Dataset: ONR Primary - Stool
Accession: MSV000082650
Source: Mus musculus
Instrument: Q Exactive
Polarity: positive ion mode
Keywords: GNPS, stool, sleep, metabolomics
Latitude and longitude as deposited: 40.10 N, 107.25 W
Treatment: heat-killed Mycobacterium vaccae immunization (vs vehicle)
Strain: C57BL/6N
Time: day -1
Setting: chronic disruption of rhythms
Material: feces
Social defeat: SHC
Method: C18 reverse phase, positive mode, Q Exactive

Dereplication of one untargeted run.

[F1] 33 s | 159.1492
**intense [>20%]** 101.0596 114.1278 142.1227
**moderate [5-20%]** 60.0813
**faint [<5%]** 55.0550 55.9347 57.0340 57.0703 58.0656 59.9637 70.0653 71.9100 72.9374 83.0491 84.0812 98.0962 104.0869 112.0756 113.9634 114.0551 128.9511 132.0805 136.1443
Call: Ion formula C8H19N2O+; adduct and structure open.
Peaks: 60.0813 C3H10N+ (C5H9NO lost); 70.0653 C4H8N+ (C4H11NO lost); 114.1278 C7H16N+ (CH3NO lost); 142.1227 C8H16NO+ (NH3 lost)

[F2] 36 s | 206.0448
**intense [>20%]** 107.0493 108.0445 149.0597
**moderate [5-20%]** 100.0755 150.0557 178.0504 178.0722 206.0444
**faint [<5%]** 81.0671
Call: Tentative composition C10H8NO4+.
Candidates for C10H7NO4 [M+H]+, with the chance of each: 42% xanthurenic acid, O=C(O)c1cc(O)c2cccc(O)c2n1; 58% none of these
Peaks: 107.0493 C7H7O+ (C3HNO3 lost); 108.0445 C6H6NO+ (C4H2O3 lost); 150.0557 C8H8NO2+ (C2O2 lost); 178.0504 C9H8NO3+ (CO lost); 206.0444 precursor

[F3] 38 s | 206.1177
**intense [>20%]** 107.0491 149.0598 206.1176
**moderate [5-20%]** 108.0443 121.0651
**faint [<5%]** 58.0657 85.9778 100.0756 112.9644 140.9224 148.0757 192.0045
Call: Likely formula C12H15NO2 ([M+H]+, ion C12H16NO2+).
Candidates for C12H15NO2 [M+H]+, with the chance of each: 46% N-cyclopropyl-3-(4-hydroxyphenyl)propanamide, O=C(CCc1ccc(O)cc1)NC1CC1; 54% none of these
Peaks: 58.0657 C3H8N+; 107.0491 C7H7O+ (C5H9NO lost); 108.0443 C6H6NO+ (C6H10O lost); 121.0651 C8H9O+ (C4H7NO lost); 148.0757 C9H10NO+ (C3H6O lost); 149.0598 C9H9O2+ (C3H7N lost); 206.1176 precursor

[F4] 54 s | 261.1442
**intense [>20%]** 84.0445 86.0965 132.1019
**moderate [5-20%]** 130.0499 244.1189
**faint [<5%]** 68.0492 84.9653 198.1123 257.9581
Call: gamma-Glutamylleucine, C11H20N2O5, [M+H]+, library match (level 2). SMILES CC(C)CC(N=C(O)CCC(N)C(=O)O)C(=O)O Isomers are not excluded.
Peaks: 84.0445 C4H6NO+; 86.0965 C5H12N+; 130.0499 C5H8NO3+; 132.1019 C6H14NO2+; 198.1123 C10H16NO3+ (CH5NO2 lost); 244.1189 C11H18NO5+ (NH3 lost)

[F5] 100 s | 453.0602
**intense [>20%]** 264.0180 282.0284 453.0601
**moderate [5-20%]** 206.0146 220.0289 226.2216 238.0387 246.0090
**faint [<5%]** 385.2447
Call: No annotation.

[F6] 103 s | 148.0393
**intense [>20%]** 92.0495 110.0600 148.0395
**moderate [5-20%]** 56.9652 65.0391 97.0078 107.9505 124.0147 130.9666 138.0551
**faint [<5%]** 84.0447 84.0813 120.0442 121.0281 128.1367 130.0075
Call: Ion formula C8H6NO2+; adduct and structure open.
Peaks: 65.0391 C5H5+ (C3HNO2 lost); 92.0495 C6H6N+ (C2O2 lost); 148.0395 precursor

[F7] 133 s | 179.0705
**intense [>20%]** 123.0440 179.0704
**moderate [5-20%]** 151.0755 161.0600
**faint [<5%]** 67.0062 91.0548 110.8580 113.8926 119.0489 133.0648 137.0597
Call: Likely formula C10H10O3 ([M+H]+, ion C10H11O3+).
Candidates for C10H10O3 [M+H]+, with the chance of each: 18% 5,6-dihydroxy-2-methyl-2,3-dihydroinden-1-one, CC1Cc2cc(O)c(O)cc2C1=O; 4% 3-(3,4-dihydroxyphenyl)-2-methylprop-2-enal, CC(C=O)=Cc1ccc(O)c(O)c1; 3% 6,7-dihydroxy-3,4-dihydro-2H-naphthalen-1-one, O=C1CCCc2cc(O)c(O)cc21; 75% none of these
Peaks: 91.0548 C7H7+ (C3H4O3 lost); 119.0489 C8H7O+ (C2H4O2 lost); 123.0440 C7H7O2+ (C3H4O lost); 133.0648 C9H9O+ (CH2O2 lost); 137.0597 C8H9O2+ (C2H2O lost); 151.0755 C9H11O2+ (CO lost); 161.0600 C10H9O2+ (H2O lost); 179.0704 precursor

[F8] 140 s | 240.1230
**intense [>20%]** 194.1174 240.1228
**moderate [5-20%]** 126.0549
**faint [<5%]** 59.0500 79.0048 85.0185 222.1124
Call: Likely formula C12H17NO4 ([M+H]+, ion C12H18NO4+).
Peaks: 126.0549 C6H8NO2+; 194.1174 C11H16NO2+ (CH2O2 lost); 240.1228 precursor

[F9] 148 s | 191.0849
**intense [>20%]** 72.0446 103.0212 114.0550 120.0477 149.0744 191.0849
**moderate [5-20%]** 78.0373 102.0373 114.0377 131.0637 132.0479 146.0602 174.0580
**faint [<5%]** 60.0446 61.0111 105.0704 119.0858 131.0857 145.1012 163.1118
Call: Likely formula C7H14N2O2S ([M+H]+, ion C7H15N2O2S+).
Candidates for C7H14N2O2S [M+H]+, with the chance of each: 38% S-[2-(3-aminopropanoylamino)ethyl] ethanethioate, CC(=O)SCCNC(=O)CCN; 4% CC(=O)NCCC(=O)SCCN (in silico); 58% none of these
Peaks: 72.0446 C3H6NO+; 78.0373 C2H8NS+; 102.0373 C4H8NS+ (C3H7NO2 lost); 103.0212 C4H7OS+ (C3H8N2O lost); 114.0377 C5H8NS+ (C2H7NO2 lost); 114.0550 C5H8NO2+ (C2H7NS lost); 120.0477 C4H10NOS+ (C3H5NO lost); 131.0637 C5H11N2S+ (C2H4O2 lost); 132.0479 C5H10NOS+ (C2H5NO lost); 149.0744 C5H13N2OS+ (C2H2O lost); 174.0580 C7H12NO2S+ (NH3 lost); 191.0849 precursor

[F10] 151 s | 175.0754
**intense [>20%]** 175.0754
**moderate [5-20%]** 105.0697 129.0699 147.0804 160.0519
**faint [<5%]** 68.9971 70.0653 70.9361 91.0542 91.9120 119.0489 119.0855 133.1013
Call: Formula only (level 4): ion C11H11O2+; adduct uncertain.
Peaks: 68.9971 C3HO2+; 91.0542 C7H7+ (C4H4O2 lost); 105.0697 C8H9+ (C3H2O2 lost); 119.0489 C8H7O+ (C3H4O lost); 119.0855 C9H11+ (C2O2 lost); 129.0699 C10H9+ (CH2O2 lost); 147.0804 C10H11O+ (CO lost); 160.0519 C10H8O2+•; 175.0754 precursor

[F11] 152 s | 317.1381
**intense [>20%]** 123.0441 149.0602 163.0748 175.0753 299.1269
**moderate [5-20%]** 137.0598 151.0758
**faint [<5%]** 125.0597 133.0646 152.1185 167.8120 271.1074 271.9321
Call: Ion formula C18H21O5+; adduct and structure open.
Peaks: 123.0441 C7H7O2+; 125.0597 C7H9O2+; 133.0646 C9H9O+; 137.0598 C8H9O2+; 149.0602 C9H9O2+; 151.0758 C9H11O2+; 163.0748 C10H11O2+; 175.0753 C11H11O2+; 299.1269 C18H19O4+ (H2O lost)

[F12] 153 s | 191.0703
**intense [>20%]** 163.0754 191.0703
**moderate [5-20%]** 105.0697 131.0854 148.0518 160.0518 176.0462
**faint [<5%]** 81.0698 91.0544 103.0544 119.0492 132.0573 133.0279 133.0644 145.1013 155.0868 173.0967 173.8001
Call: Ion formula C11H11O3+; adduct and structure open. Likely class: Cinnamic acids and derivatives.
Peaks: 103.0544 C8H7+ (C3H4O3 lost); 105.0697 C8H9+ (C3H2O3 lost); 119.0492 C8H7O+ (C3H4O2 lost); 133.0279 C8H5O2+ (C3H6O lost); 133.0644 C9H9O+ (C2H2O2 lost); 148.0518 C9H8O2+•; 160.0518 C10H8O2+•; 163.0754 C10H11O2+ (CO lost); 176.0462 C10H8O3+•; 191.0703 precursor
